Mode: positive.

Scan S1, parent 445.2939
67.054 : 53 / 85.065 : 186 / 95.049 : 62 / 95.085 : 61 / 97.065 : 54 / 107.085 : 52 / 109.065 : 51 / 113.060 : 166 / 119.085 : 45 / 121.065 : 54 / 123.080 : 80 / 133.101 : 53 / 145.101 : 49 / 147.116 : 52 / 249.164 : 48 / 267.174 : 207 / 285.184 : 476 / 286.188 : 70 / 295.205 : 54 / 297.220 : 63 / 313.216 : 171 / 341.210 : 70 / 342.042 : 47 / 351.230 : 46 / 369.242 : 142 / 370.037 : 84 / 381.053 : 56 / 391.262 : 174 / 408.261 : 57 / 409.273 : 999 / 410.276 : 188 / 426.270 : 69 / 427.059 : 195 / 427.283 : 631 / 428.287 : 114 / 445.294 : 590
Ion formula C27H41O5+; adduct and structure open. (p = 1.00). Retention time: 4.8 min.
Fragment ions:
67.054 C5H7+
85.065 C5H9O+
95.049 C6H7O+
95.085 C7H11+
97.065 C6H9O+
107.085 C8H11+
109.065 C7H9O+
113.060 C6H9O2+
119.085 C9H11+
121.065 C8H9O+
123.080 C8H11O+
133.101 C10H13+
145.101 C11H13+
147.116 C11H15+
267.174 C19H23O+
285.184 C19H25O2+
295.205 C21H27O+
297.220 C21H29O+
313.216 C21H29O2+
341.210 C22H29O3+
351.230 C24H31O2+ (C3H10O3 lost)
369.242 C24H33O3+ (C3H8O2 lost)
391.262 C27H35O2+ (3 H2O lost)
409.273 C27H37O3+ (2 H2O lost)
427.283 C27H39O4+ (H2O lost)
445.294 C27H41O5+ precursor

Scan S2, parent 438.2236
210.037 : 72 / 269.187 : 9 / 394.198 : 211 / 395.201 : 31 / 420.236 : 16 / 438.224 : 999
Likely formula C24H33NO5 ([M+Na]+, ion C24H33NNaO5+). (p = 0.96). Retention time: 4.9 min.
Fragment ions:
210.037 C7H9NNaO5+
269.187 C17H26NaO+
394.198 C22H29NNaO4+ (C2H4O lost)
438.224 C24H33NNaO5+ precursor

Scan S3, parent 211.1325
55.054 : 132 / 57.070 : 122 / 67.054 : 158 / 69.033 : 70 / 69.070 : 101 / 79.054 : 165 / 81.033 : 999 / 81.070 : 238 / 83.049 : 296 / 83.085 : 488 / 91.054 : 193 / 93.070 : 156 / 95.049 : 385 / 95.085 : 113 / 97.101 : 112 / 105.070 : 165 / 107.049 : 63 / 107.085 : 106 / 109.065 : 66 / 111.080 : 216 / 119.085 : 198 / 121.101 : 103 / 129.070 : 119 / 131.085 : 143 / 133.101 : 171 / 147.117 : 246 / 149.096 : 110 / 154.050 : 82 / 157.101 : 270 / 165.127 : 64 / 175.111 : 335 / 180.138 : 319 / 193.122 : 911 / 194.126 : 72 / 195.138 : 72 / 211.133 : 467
Ion formula C12H19O3+; adduct and structure open. (p = 1.00). Retention time: 4.9 min.
Fragment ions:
55.054 C4H7+
57.070 C4H9+
67.054 C5H7+
69.033 C4H5O+
69.070 C5H9+
79.054 C6H7+
81.033 C5H5O+
81.070 C6H9+
83.049 C5H7O+
83.085 C6H11+
91.054 C7H7+
93.070 C7H9+
95.049 C6H7O+
95.085 C7H11+
97.101 C7H13+
105.070 C8H9+
107.049 C7H7O+
107.085 C8H11+
109.065 C7H9O+
111.080 C7H11O+
119.085 C9H11+ (C3H8O3 lost)
129.070 C10H9+ (C2H10O3 lost)
131.085 C10H11+ (C2H8O3 lost)
133.101 C10H13+ (C2H6O3 lost)
147.117 C11H15+ (CH2O2 + H2O lost)
149.096 C10H13O+ (C2H6O2 lost)
157.101 C12H13+ (3 H2O lost)
165.127 C11H17O+ (CH2O2 lost)
175.111 C12H15O+ (2 H2O lost)
193.122 C12H17O2+ (H2O lost)
211.133 C12H19O3+ precursor

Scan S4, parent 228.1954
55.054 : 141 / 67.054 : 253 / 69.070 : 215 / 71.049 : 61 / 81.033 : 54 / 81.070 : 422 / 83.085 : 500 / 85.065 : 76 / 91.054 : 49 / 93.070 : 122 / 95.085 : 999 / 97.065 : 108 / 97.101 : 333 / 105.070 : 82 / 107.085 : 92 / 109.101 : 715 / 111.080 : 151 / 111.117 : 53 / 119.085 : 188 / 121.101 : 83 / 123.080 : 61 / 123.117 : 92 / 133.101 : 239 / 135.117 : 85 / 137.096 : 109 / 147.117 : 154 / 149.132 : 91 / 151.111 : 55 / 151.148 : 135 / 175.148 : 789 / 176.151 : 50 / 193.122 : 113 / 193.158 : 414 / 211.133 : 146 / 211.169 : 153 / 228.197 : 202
Ion formula C13H26NO2+; adduct and structure open. (p = 1.00). Retention time: 4.9 min.
Fragment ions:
55.054 C4H7+
67.054 C5H7+
69.070 C5H9+
71.049 C4H7O+
81.033 C5H5O+
81.070 C6H9+
83.085 C6H11+
85.065 C5H9O+
91.054 C7H7+
93.070 C7H9+
95.085 C7H11+
97.065 C6H9O+
97.101 C7H13+
105.070 C8H9+
107.085 C8H11+
109.101 C8H13+
111.080 C7H11O+
111.117 C8H15+
119.085 C9H11+
123.080 C8H11O+
123.117 C9H15+
133.101 C10H13+ (C3H13NO2 lost)
135.117 C10H15+ (C3H11NO2 lost)
147.117 C11H15+ (C2H11NO2 lost)
149.132 C11H17+ (C2H9NO2 lost)
151.111 C10H15O+ (C3H11NO lost)
151.148 C11H19+ (C2H7NO2 lost)
175.148 C13H19+ (2 H2O + NH3 lost)
193.158 C13H21O+ (H2O + NH3 lost)
211.169 C13H23O2+ (NH3 lost)
228.197 C13H26NO2+ precursor

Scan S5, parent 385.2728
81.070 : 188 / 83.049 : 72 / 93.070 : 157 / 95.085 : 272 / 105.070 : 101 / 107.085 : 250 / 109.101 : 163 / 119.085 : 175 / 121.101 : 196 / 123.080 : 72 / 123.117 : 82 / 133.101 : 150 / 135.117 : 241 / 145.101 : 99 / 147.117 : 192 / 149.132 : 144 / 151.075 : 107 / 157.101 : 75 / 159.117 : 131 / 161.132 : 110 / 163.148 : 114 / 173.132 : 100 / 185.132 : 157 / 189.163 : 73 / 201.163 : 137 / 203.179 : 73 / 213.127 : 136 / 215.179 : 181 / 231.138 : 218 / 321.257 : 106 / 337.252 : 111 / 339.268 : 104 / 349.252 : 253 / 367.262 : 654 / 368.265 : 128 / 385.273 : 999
Ion formula C25H37O3+; adduct and structure open. (p = 1.00). Retention time: 4.9 min.
Fragment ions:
81.070 C6H9+
83.049 C5H7O+
93.070 C7H9+
95.085 C7H11+
105.070 C8H9+
107.085 C8H11+
109.101 C8H13+
119.085 C9H11+
123.080 C8H11O+
123.117 C9H15+
133.101 C10H13+
135.117 C10H15+
145.101 C11H13+
147.117 C11H15+
149.132 C11H17+
151.075 C9H11O2+
157.101 C12H13+
159.117 C12H15+
161.132 C12H17+
163.148 C12H19+
173.132 C13H17+
185.132 C14H17+
189.163 C14H21+
201.163 C15H21+
203.179 C15H23+
213.127 C15H17O+
215.179 C16H23+
231.138 C15H19O2+
321.257 C24H33+ (CH2O2 + H2O lost)
337.252 C24H33O+ (CH4O2 lost)
339.268 C24H35O+ (CH2O2 lost)
349.252 C25H33O+ (2 H2O lost)
367.262 C25H35O2+ (H2O lost)
385.273 C25H37O3+ precursor

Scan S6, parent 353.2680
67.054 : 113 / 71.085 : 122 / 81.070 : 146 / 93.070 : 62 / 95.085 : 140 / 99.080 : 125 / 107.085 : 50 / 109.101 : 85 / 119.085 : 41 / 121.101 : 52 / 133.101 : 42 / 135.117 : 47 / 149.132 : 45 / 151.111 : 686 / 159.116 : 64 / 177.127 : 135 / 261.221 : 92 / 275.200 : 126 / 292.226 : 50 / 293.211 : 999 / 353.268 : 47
Ion formula C21H37O4+; adduct and structure open. (p = 1.00). Retention time: 4.9 min.
Fragment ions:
67.054 C5H7+
71.085 C5H11+
81.070 C6H9+
93.070 C7H9+
95.085 C7H11+
99.080 C6H11O+
107.085 C8H11+
109.101 C8H13+
119.085 C9H11+
133.101 C10H13+
135.117 C10H15+
149.132 C11H17+
151.111 C10H15O+
159.116 C12H15+
177.127 C12H17O+
261.221 C18H29O+ (C3H8O3 lost)
275.200 C18H27O2+ (C3H10O2 lost)
293.211 C18H29O3+ (C3H8O lost)
353.268 C21H37O4+ precursor

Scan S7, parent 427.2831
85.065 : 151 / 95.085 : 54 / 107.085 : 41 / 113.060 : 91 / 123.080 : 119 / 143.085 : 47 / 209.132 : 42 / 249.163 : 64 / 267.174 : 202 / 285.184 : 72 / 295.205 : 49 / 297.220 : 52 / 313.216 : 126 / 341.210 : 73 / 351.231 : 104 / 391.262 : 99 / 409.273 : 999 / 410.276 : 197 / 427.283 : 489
Ion formula C27H39O4+; adduct and structure open. (p = 1.00). Retention time: 4.9 min.
Fragment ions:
85.065 C5H9O+
95.085 C7H11+
107.085 C8H11+
113.060 C6H9O2+
123.080 C8H11O+
143.085 C11H11+
209.132 C16H17+
249.163 C19H21+
267.174 C19H23O+
285.184 C19H25O2+
295.205 C21H27O+
297.220 C21H29O+
313.216 C21H29O2+
341.210 C22H29O3+ (C5H10O lost)
351.231 C24H31O2+ (C3H8O2 lost)
391.262 C27H35O2+ (2 H2O lost)
409.273 C27H37O3+ (H2O lost)
427.283 C27H39O4+ precursor

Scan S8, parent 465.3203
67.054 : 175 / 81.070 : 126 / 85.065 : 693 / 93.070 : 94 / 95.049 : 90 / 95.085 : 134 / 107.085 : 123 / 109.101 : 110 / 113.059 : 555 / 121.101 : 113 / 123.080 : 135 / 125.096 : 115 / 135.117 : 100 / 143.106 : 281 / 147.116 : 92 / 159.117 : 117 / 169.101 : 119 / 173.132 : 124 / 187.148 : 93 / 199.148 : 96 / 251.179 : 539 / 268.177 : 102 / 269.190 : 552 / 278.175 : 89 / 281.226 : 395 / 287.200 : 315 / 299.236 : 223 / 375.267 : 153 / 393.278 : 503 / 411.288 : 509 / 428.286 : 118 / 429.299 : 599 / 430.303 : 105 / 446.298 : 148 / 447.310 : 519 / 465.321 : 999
Ion formula C27H45O6+; adduct and structure open. (p = 0.99). Retention time: 4.9 min.
Fragment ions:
67.054 C5H7+
81.070 C6H9+
85.065 C5H9O+
93.070 C7H9+
95.049 C6H7O+
95.085 C7H11+
107.085 C8H11+
109.101 C8H13+
113.059 C6H9O2+
123.080 C8H11O+
125.096 C8H13O+
135.117 C10H15+
143.106 C8H15O2+
147.116 C11H15+
159.117 C12H15+
169.101 C13H13+
173.132 C13H17+
187.148 C14H19+
199.148 C15H19+
251.179 C19H23+
287.200 C19H27O2+
299.236 C21H31O+
375.267 C27H35O+ (H10O5 lost)
393.278 C27H37O2+ (H8O4 lost)
411.288 C27H39O3+ (3 H2O lost)
429.299 C27H41O4+ (2 H2O lost)
447.310 C27H43O5+ (H2O lost)
465.321 C27H45O6+ precursor

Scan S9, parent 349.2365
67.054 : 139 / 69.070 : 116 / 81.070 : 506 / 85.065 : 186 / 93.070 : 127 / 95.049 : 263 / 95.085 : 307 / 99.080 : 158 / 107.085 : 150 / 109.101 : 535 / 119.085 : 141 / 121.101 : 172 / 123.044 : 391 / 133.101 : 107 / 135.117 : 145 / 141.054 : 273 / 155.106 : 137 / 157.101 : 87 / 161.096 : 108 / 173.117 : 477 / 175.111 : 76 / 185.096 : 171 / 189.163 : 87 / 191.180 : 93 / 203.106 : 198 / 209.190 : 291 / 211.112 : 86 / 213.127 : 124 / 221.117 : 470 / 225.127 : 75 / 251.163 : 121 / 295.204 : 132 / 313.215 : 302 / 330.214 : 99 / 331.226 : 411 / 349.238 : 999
Ion formula C21H33O4+; adduct and structure open. (p = 1.00). Retention time: 5.0 min.
Fragment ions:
67.054 C5H7+
69.070 C5H9+
81.070 C6H9+
85.065 C5H9O+
93.070 C7H9+
95.049 C6H7O+
95.085 C7H11+
99.080 C6H11O+
107.085 C8H11+
109.101 C8H13+
119.085 C9H11+
123.044 C7H7O2+
133.101 C10H13+
135.117 C10H15+
141.054 C7H9O3+
155.106 C9H15O2+
157.101 C12H13+
161.096 C11H13O+
173.117 C9H17O3+
175.111 C12H15O+
185.096 C13H13O+
189.163 C14H21+
191.180 C14H23+
203.106 C13H15O2+
209.190 C14H25O+
221.117 C13H17O3+
251.163 C15H23O3+ (C6H10O lost)
313.215 C21H29O2+ (2 H2O lost)
331.226 C21H31O3+ (H2O lost)
349.238 C21H33O4+ precursor

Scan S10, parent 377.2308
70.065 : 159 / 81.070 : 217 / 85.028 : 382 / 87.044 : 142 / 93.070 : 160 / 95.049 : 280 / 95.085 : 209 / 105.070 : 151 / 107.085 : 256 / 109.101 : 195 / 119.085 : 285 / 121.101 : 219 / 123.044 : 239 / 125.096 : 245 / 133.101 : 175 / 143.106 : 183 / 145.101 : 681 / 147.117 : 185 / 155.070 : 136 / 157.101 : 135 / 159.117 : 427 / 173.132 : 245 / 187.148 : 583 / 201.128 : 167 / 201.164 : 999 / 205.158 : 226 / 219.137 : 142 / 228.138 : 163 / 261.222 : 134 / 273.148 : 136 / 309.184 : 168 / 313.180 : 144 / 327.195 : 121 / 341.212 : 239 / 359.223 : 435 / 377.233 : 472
Precursor ion composition C22H33O5+; no structure assigned. Retention time: 5.0 min.
Fragment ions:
81.070 C6H9+
85.028 C4H5O2+
87.044 C4H7O2+
93.070 C7H9+
95.049 C6H7O+
95.085 C7H11+
105.070 C8H9+
107.085 C8H11+
109.101 C8H13+
119.085 C9H11+
123.044 C7H7O2+
125.096 C8H13O+
133.101 C10H13+
143.106 C8H15O2+
145.101 C11H13+
147.117 C11H15+
155.070 C8H11O3+
157.101 C12H13+
159.117 C12H15+
173.132 C13H17+
187.148 C14H19+
201.128 C14H17O+
201.164 C15H21+
205.158 C14H21O+
219.137 C14H19O2+
273.148 C17H21O3+
309.184 C21H25O2+ (CH8O3 lost)
313.180 C20H25O3+ (C2H8O2 lost)
327.195 C21H27O3+ (CH6O2 lost)
377.233 C22H33O5+ precursor

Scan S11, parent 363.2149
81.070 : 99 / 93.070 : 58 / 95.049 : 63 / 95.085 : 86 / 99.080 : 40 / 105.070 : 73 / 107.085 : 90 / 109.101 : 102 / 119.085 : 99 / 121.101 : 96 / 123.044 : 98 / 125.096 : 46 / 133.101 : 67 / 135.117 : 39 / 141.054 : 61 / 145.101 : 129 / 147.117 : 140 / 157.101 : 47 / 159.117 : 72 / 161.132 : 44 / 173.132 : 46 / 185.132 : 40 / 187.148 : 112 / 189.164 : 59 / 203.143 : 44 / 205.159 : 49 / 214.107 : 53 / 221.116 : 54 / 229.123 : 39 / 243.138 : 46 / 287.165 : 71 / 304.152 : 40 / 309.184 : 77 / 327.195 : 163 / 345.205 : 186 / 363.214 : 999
Ion formula C21H31O5+; adduct and structure open. (p = 1.00). Retention time: 5.1 min.
Fragment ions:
81.070 C6H9+
93.070 C7H9+
95.049 C6H7O+
95.085 C7H11+
99.080 C6H11O+
105.070 C8H9+
107.085 C8H11+
109.101 C8H13+
119.085 C9H11+
123.044 C7H7O2+
125.096 C8H13O+
133.101 C10H13+
135.117 C10H15+
141.054 C7H9O3+
145.101 C11H13+
147.117 C11H15+
157.101 C12H13+
159.117 C12H15+
161.132 C12H17+
173.132 C13H17+
185.132 C14H17+
187.148 C14H19+
189.164 C14H21+
203.143 C14H19O+
205.159 C14H21O+
229.123 C15H17O2+
243.138 C16H19O2+
287.165 C18H23O3+ (C3H8O2 lost)
309.184 C21H25O2+ (3 H2O lost)
327.195 C21H27O3+ (2 H2O lost)
345.205 C21H29O4+ (H2O lost)
363.214 C21H31O5+ precursor

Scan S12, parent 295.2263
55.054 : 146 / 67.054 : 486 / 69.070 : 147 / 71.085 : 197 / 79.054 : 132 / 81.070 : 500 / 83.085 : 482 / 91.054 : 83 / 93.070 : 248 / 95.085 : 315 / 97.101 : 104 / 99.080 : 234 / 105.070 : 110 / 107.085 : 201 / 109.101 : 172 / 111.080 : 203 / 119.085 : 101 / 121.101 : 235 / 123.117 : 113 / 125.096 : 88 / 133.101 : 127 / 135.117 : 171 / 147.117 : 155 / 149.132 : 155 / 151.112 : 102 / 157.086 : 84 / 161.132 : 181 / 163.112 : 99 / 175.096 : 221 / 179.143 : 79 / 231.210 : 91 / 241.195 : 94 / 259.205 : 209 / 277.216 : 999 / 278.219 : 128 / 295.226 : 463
Ion formula C18H31O3+; adduct and structure open. (p = 1.00). Retention time: 5.1 min.
Fragment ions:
55.054 C4H7+
67.054 C5H7+
69.070 C5H9+
71.085 C5H11+
79.054 C6H7+
81.070 C6H9+
83.085 C6H11+
91.054 C7H7+
93.070 C7H9+
95.085 C7H11+
97.101 C7H13+
99.080 C6H11O+
105.070 C8H9+
107.085 C8H11+
109.101 C8H13+
111.080 C7H11O+
119.085 C9H11+
123.117 C9H15+
125.096 C8H13O+
133.101 C10H13+
135.117 C10H15+
147.117 C11H15+
149.132 C11H17+
151.112 C10H15O+
157.086 C8H13O3+
161.132 C12H17+
163.112 C11H15O+
179.143 C12H19O+
231.210 C17H27+ (CH2O2 + H2O lost)
241.195 C18H25+ (3 H2O lost)
259.205 C18H27O+ (2 H2O lost)
277.216 C18H29O2+ (H2O lost)
295.226 C18H31O3+ precursor

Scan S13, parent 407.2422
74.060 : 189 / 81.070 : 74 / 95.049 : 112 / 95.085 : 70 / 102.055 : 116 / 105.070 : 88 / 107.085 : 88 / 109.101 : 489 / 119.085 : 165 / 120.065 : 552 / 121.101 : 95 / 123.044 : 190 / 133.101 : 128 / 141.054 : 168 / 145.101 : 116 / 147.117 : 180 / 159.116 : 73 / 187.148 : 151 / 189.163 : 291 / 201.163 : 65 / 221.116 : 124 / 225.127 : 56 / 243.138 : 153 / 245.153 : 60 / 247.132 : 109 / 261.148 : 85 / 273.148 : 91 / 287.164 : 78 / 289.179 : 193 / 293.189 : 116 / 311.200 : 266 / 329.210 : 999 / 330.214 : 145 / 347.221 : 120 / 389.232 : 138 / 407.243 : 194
Likely formula C23H34O6 ([M+H]+, ion C23H35O6+). (p = 0.97). Retention time: 5.1 min.
Fragment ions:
81.070 C6H9+
95.049 C6H7O+
95.085 C7H11+
105.070 C8H9+
107.085 C8H11+
109.101 C8H13+
119.085 C9H11+
123.044 C7H7O2+
133.101 C10H13+
141.054 C7H9O3+
145.101 C11H13+
147.117 C11H15+
159.116 C12H15+
187.148 C14H19+
189.163 C14H21+
201.163 C15H21+
221.116 C13H17O3+
243.138 C16H19O2+
245.153 C16H21O2+
247.132 C15H19O3+
261.148 C16H21O3+
273.148 C17H21O3+
287.164 C18H23O3+
289.179 C18H25O3+
293.189 C21H25O+
311.200 C21H27O2+ (C2H8O4 lost)
329.210 C21H29O3+ (C2H6O3 lost)
347.221 C21H31O4+ (C2H4O2 lost)
389.232 C23H33O5+ (H2O lost)
407.243 C23H35O6+ precursor

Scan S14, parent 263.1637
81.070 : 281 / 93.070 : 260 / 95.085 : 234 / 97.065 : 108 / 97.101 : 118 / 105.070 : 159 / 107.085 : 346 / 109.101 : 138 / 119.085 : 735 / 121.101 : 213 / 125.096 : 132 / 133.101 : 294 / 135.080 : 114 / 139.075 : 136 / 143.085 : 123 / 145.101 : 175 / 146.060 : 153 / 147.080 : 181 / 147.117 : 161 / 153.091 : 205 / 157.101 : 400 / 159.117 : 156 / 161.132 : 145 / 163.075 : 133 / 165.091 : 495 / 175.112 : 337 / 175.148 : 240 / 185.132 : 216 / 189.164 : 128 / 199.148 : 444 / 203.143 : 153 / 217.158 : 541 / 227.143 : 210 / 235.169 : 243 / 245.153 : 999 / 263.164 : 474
Ion formula C16H23O3+; adduct and structure open. (p = 1.00). Retention time: 5.1 min.
Fragment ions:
81.070 C6H9+
93.070 C7H9+
95.085 C7H11+
97.065 C6H9O+
97.101 C7H13+
105.070 C8H9+
107.085 C8H11+
109.101 C8H13+
119.085 C9H11+
125.096 C8H13O+
133.101 C10H13+
135.080 C9H11O+
139.075 C8H11O2+
143.085 C11H11+
145.101 C11H13+
147.080 C10H11O+
147.117 C11H15+
153.091 C9H13O2+
157.101 C12H13+
159.117 C12H15+
161.132 C12H17+
163.075 C10H11O2+
165.091 C10H13O2+ (C6H10O lost)
175.112 C12H15O+ (C4H8O2 lost)
175.148 C13H19+ (C3H4O3 lost)
185.132 C14H17+ (C2H6O3 lost)
189.164 C14H21+ (C2H2O3 lost)
199.148 C15H19+ (CH2O2 + H2O lost)
203.143 C14H19O+ (C2H4O2 lost)
217.158 C15H21O+ (CH2O2 lost)
227.143 C16H19O+ (2 H2O lost)
235.169 C15H23O2+ (CO lost)
245.153 C16H21O2+ (H2O lost)
263.164 C16H23O3+ precursor

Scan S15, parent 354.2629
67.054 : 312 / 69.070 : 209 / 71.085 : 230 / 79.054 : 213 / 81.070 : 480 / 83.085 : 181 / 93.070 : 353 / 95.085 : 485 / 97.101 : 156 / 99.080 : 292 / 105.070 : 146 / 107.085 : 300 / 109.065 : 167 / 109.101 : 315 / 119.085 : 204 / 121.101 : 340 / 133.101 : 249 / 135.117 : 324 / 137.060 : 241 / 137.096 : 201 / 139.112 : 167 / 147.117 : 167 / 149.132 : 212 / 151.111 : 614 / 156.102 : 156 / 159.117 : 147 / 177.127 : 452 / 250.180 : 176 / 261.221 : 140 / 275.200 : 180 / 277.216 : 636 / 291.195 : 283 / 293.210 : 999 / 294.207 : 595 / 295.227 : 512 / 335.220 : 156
Ion formula C20H36NO4+; adduct and structure open. (p = 0.99). Retention time: 5.2 min.
Fragment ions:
67.054 C5H7+
69.070 C5H9+
71.085 C5H11+
79.054 C6H7+
81.070 C6H9+
83.085 C6H11+
93.070 C7H9+
95.085 C7H11+
97.101 C7H13+
99.080 C6H11O+
105.070 C8H9+
107.085 C8H11+
109.065 C7H9O+
109.101 C8H13+
119.085 C9H11+
133.101 C10H13+
135.117 C10H15+
137.060 C8H9O2+
137.096 C9H13O+
139.112 C9H15O+
147.117 C11H15+
149.132 C11H17+
151.111 C10H15O+
156.102 C8H14NO2+
159.117 C12H15+
177.127 C12H17O+
250.180 C15H24NO2+
261.221 C18H29O+ (C2H7NO3 lost)
275.200 C18H27O2+ (C2H9NO2 lost)
277.216 C18H29O2+ (C2H7NO2 lost)
291.195 C18H27O3+ (C2H9NO lost)
293.210 C18H29O3+ (C2H7NO lost)
294.207 C17H28NO3+ (C3H8O lost)
295.227 C18H31O3+ (C2H5NO lost)

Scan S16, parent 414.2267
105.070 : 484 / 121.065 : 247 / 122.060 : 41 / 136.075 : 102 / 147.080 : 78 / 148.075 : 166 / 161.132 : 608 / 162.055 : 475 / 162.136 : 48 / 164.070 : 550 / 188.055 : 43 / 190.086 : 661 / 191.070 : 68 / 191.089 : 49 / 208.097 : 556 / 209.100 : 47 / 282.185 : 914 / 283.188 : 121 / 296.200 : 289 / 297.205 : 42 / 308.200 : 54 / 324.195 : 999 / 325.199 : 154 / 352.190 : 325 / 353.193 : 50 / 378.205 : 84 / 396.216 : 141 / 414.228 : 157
Ion formula C24H32NO5+; adduct and structure open. (p = 0.99). Retention time: 5.2 min.
Fragment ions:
105.070 C8H9+
121.065 C8H9O+
122.060 C7H8NO+
136.075 C8H10NO+
147.080 C10H11O+
148.075 C9H10NO+
161.132 C12H17+
162.055 C9H8NO2+
164.070 C9H10NO2+
188.055 C7H10NO5+
190.086 C11H12NO2+
191.070 C11H11O3+
208.097 C11H14NO3+
282.185 C19H24NO+
296.200 C20H26NO+
308.200 C21H26NO+
324.195 C21H26NO2+ (C3H6O3 lost)
352.190 C22H26NO3+ (C2H6O2 lost)
378.205 C24H28NO3+ (2 H2O lost)
396.216 C24H30NO4+ (H2O lost)
414.228 C24H32NO5+ precursor

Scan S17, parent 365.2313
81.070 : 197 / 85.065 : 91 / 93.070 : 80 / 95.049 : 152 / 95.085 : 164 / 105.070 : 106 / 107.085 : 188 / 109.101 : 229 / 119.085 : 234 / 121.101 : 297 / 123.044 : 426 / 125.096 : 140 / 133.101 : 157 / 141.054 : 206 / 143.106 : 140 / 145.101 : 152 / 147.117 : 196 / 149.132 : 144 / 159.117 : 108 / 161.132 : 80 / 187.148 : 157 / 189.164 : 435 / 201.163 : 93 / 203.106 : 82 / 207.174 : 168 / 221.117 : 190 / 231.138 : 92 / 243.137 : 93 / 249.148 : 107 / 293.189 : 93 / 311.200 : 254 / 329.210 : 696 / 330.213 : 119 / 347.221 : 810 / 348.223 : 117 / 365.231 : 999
Ion formula C21H33O5+; adduct and structure open. (p = 1.00). Retention time: 5.2 min.
Fragment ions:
81.070 C6H9+
85.065 C5H9O+
93.070 C7H9+
95.049 C6H7O+
95.085 C7H11+
105.070 C8H9+
107.085 C8H11+
109.101 C8H13+
119.085 C9H11+
123.044 C7H7O2+
125.096 C8H13O+
133.101 C10H13+
141.054 C7H9O3+
143.106 C8H15O2+
145.101 C11H13+
147.117 C11H15+
149.132 C11H17+
159.117 C12H15+
161.132 C12H17+
187.148 C14H19+
189.164 C14H21+
201.163 C15H21+
203.106 C13H15O2+
207.174 C14H23O+
221.117 C13H17O3+
231.138 C15H19O2+
249.148 C15H21O3+
293.189 C21H25O+ (H8O4 lost)
311.200 C21H27O2+ (3 H2O lost)
329.210 C21H29O3+ (2 H2O lost)
347.221 C21H31O4+ (H2O lost)
365.231 C21H33O5+ precursor

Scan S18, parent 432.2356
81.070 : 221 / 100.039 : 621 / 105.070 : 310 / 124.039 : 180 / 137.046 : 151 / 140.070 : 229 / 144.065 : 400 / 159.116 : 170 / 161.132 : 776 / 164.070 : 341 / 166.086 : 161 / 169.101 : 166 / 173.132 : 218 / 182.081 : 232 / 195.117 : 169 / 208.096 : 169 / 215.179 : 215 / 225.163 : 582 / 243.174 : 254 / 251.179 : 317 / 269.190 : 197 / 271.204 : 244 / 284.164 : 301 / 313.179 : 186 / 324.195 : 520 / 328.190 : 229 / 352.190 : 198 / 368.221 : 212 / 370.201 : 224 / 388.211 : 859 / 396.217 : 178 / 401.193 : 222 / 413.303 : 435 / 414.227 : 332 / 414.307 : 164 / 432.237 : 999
Likely formula C24H33NO6 ([M+H]+, ion C24H34NO6+). (p = 0.90). Retention time: 5.2 min.
Fragment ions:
81.070 C6H9+
100.039 C4H6NO2+
105.070 C8H9+
124.039 C6H6NO2+
140.070 C7H10NO2+
144.065 C6H10NO3+
159.116 C12H15+
161.132 C12H17+
164.070 C9H10NO2+
166.086 C9H12NO2+
169.101 C13H13+
173.132 C13H17+
182.081 C9H12NO3+
195.117 C15H15+
208.096 C11H14NO3+
215.179 C16H23+
225.163 C17H21+
243.174 C17H23O+
251.179 C19H23+
269.190 C19H25O+
284.164 C18H22NO2+
313.179 C20H25O3+
324.195 C21H26NO2+
328.190 C20H26NO3+
352.190 C22H26NO3+ (C2H8O3 lost)
368.221 C23H30NO3+ (CH2O2 + H2O lost)
370.201 C22H28NO4+ (C2H6O2 lost)
388.211 C22H30NO5+ (C2H4O lost)
396.217 C24H30NO4+ (2 H2O lost)
414.227 C24H32NO5+ (H2O lost)
432.237 C24H34NO6+ precursor

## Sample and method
Organism: Alternaria
MS platform: Q Exactive
Study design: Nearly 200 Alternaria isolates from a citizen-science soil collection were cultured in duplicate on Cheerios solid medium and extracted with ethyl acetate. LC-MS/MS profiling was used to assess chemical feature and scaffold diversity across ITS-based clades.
Time: 3 weeks
Method: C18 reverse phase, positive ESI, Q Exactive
Material: fungal culture extract
Extract: ethyl acetate
Study: Chemical and Genetic Fungal Diversity
